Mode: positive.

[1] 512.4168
85.100: 9 [C6H13+] / 89.060: 72 [C4H9O2+] / 111.119: 12 / 113.134: 12 / 133.086: 100 [C6H13O3+]
169.192: 14 / 177.109: 25 / 327.200: 16 [C14H31O8+] / 495.393: 16
Result: C26H58NO8+; most likely C26H54O8 as [M+NH4]+. No structure assigned. Likely class: Organooxygen compounds. Retention 7.3 min.
Possible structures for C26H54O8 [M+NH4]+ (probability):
- Dodecylheptaglycol, CCCCCCCCCCCCOCCOCCOCCOCCOCCOCCOCCO: 30%
- CCCCCCCCCCC(C)OCCOCCOCCOCCOCCOCCOCCO (in silico): 5%
- not listed: 65%

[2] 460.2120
86.096: 12 [C5H12N+] / 93.070: 17 [C7H9+] / 107.085: 31 [C8H11+] / 116.016: 16 [C4H6NOS+] / 130.050: 11 [C5H8NO3+]
135.117: 68 [C10H15+] / 136.076: 100 [C8H10NO+] / 136.121: 14 / 142.031: 8 / 144.010: 14 [C5H6NO2S+]
151.112: 9 [C10H15O+] / 162.022: 62 [C5H8NO3S+] / 179.049: 12 / 249.160: 28 [C14H21N2O2+]
Result: Ion formula C20H34N3O7S+; adduct and structure open. Retention 3.2 min.

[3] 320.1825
74.059: 13 [C3H8NO+] / 86.096: 14 [C5H12N+] / 98.060: 18 [C5H8NO+] / 110.071: 14 [C5H8N3+] / 116.071: 100 [C5H10NO2+]
132.103: 12 [C6H14NO2+] / 140.070: 16 / 143.082: 35 [C6H11N2O2+] / 161.093: 40 [C6H13N2O3+] / 169.133: 10 [C9H17N2O+]
187.145: 12 [C9H19N2O2+] / 189.086: 9 / 197.129: 15 [C10H17N2O2+] / 233.151: 16 [C10H21N2O4+ (C3H5NO2 lost)]
Result: C13H26N3O6+; most likely C13H25N3O6 as [M+H]+. No structure assigned. Retention 1.2 min.
Possible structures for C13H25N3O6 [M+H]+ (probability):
- Ser-Thr-Ile, CCC(C)C(NC(=O)C(NC(=O)C(N)CO)C(C)O)C(=O)O: 11%
- Ser-Thr-Leu, CC(C)CC(NC(=O)C(NC(=O)C(N)CO)C(C)O)C(=O)O: 10%
- not listed: 79%

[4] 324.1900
83.059: 11 [C2H8N2Na+] / 84.081: 15 [C5H10N+] / 110.071: 100 [C5H8N3+] / 115.087: 14 [C5H11N2O+] / 120.080: 15 [C8H10N+]
129.102: 13 [C6H13N2O+] / 136.077: 19 [C8H10NO+] / 172.109: 11 [C10H15NNa+] / 176.119: 18 [C10H14N3+] / 179.094: 14
197.104: 11 [C10H15NO3+•] / 225.122: 27 [C9H18N2NaO3+ (C5H9NO lost)] / 231.123: 11 / 232.141: 16 [C11H19N3NaO+ (C3H8O3 lost)]
Result: C14H27N3NaO4+; most likely C14H27N3O4 as [M+Na]+. No structure assigned. This ion alone may not settle the call. Retention 2.8 min.

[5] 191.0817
104.050: 10 / 107.049: 10 [C7H7O+ (C3H4N2O lost)] / 116.050: 4 [C8H6N+ (C2H5NO2 lost)] / 117.058: 5 / 118.064: 16
128.049: 8 / 130.053: 7 / 135.044: 4 [C8H7O2+ (C2H4N2 lost)] / 145.076: 100 [C9H9N2+ (CH2O2 lost)] / 146.080: 6
146.975: 4 / 163.087: 84 [C9H11N2O+ (CO lost)] / 164.087: 4 / 191.081: 4 [C10H11N2O2+ (precursor)]
Result: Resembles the [M+H]+ spectrum of 1,5-isoquinolinediol (O=c1[nH]ccc2c(O)cccc12, m/z 162.0550); the precursor differs by +CH3N. Likely C10H10N2O2, observed as [M+H]+. The formula is firmer than the structure. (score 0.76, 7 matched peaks). Retention 1.5 min.

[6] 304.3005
79.055: 2 [C6H7+] / 80.049: 21 [C5H6N+] / 81.053: 2 / 85.099: 1 / 91.054: 2 [C7H7+]
93.070: 3 [C7H9+] / 95.085: 1 [C7H11+] / 107.086: 2 [C8H11+] / 108.090: 1 / 119.085: 1 [C9H11+]
121.102: 1 [C9H13+] / 133.102: 1 [C10H13+] / 135.117: 1 [C10H15+] / 304.300: 100 [C21H38N+ (precursor)]
Result: Ion formula C21H38N+; adduct and structure open. Likely class: Pyridines and derivatives. Retention 7.0 min.

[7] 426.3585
85.028: 92 [C4H5O2+] / 86.032: 9 / 95.087: 5 / 111.118: 5 / 121.096: 4
135.117: 5 [C10H15+] / 144.102: 14 [C7H14NO2+] / 149.130: 6 / 227.126: 4 / 247.240: 6
265.255: 6 / 269.173: 6 / 367.282: 13 / 426.358: 100 [C25H48NO4+ (precursor)]
Result: CAR 18:1, C25H47NO4, [M+H]+; acylcarnitine by its class-specific fragments. Double-bond position and branching are not determined. Retention 6.9 min.

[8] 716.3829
157.097: 30 [C7H13N2O2+] / 167.082: 63 [C8H11N2O2+] / 185.092: 73 [C8H13N2O3+] / 280.166: 94 [C14H22N3O3+] / 298.177: 100
365.146: 62 / 383.157: 68 [C16H23N4O7+] / 401.167: 27 / 411.260: 42 / 478.230: 39
496.241: 85 / 500.308: 64 / 514.250: 58 / 627.335: 54 [C28H47N6O10+ (C3H7NO2 lost)]
Result: C31H54N7O12+; most likely C31H53N7O12 as [M+H]+. No structure assigned. Likely class: Polypeptides. Retention 3.3 min.

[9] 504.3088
69.069: 6 [C5H9+] / 79.053: 7 / 81.068: 6 / 93.070: 11 [C7H9+] / 95.085: 11 [C7H11+]
109.101: 6 [C8H13+] / 135.002: 10 / 296.298: 5 / 332.298: 6 / 363.290: 100 [C23H39O3+]
364.293: 27
Result: [M+H]+ of LPE 20:3, C25H46NO7P (rule-based lipid annotation). Retention 6.4 min.

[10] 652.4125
86.097: 23 / 89.059: 34 [C4H9O2+] / 110.071: 19 / 120.083: 16 / 126.055: 14
129.104: 17 / 133.086: 100 [C6H13O3+] / 134.089: 14 / 136.078: 28 / 173.093: 14
177.114: 52 [C11H15NO+•] / 187.109: 18 / 272.172: 14 / 635.386: 17 [C28H59O15+ (NH3 lost)]
Result: Ion formula C28H62NO15+; adduct and structure open. Retention 3.6 min.

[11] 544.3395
86.097: 15 [C5H12N+] / 104.107: 29 [C5H14NO+] / 124.999: 9 [C2H6O4P+] / 166.061: 5 / 184.074: 100 [C5H15NO4P+]
185.074: 10 / 337.277: 9 / 371.163: 5 [C18H28O6P+] / 483.248: 43 / 484.248: 15
526.329: 5 [C28H49NO6P+ (H2O lost)] / 542.318: 7 / 544.340: 25 [C28H51NO7P+ (precursor)]
Result: Lipid: LPC 20:4 (C28H50NO7P, [M+H]+). Retention 6.4 min.

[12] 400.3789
107.086: 4 / 184.075: 23 / 226.896: 4 / 240.011: 4 / 256.003: 9
311.295: 100 [C20H39O2+ (C4H11NO lost)] / 312.302: 15 / 400.383: 5 [C24H50NO3+ (precursor)]
Result: Ion formula C24H50NO3+; adduct and structure open. Retention 7.4 min.
Possible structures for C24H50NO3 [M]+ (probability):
- 2-hydroxyethyl-dimethyl-(2-octadecanoyloxyethyl)azanium, CCCCCCCCCCCCCCCCCC(=O)OCC[N+](C)(C)CCO: 32%
- not listed: 68%

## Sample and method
Organism or sample type: Homo sapiens
Acquired on: maXis
Sample: material: saliva; time: time point 1; treatment: before tooth brushing; extract: methanol
Dataset: SEED - Saliva Metabolomics
Accession: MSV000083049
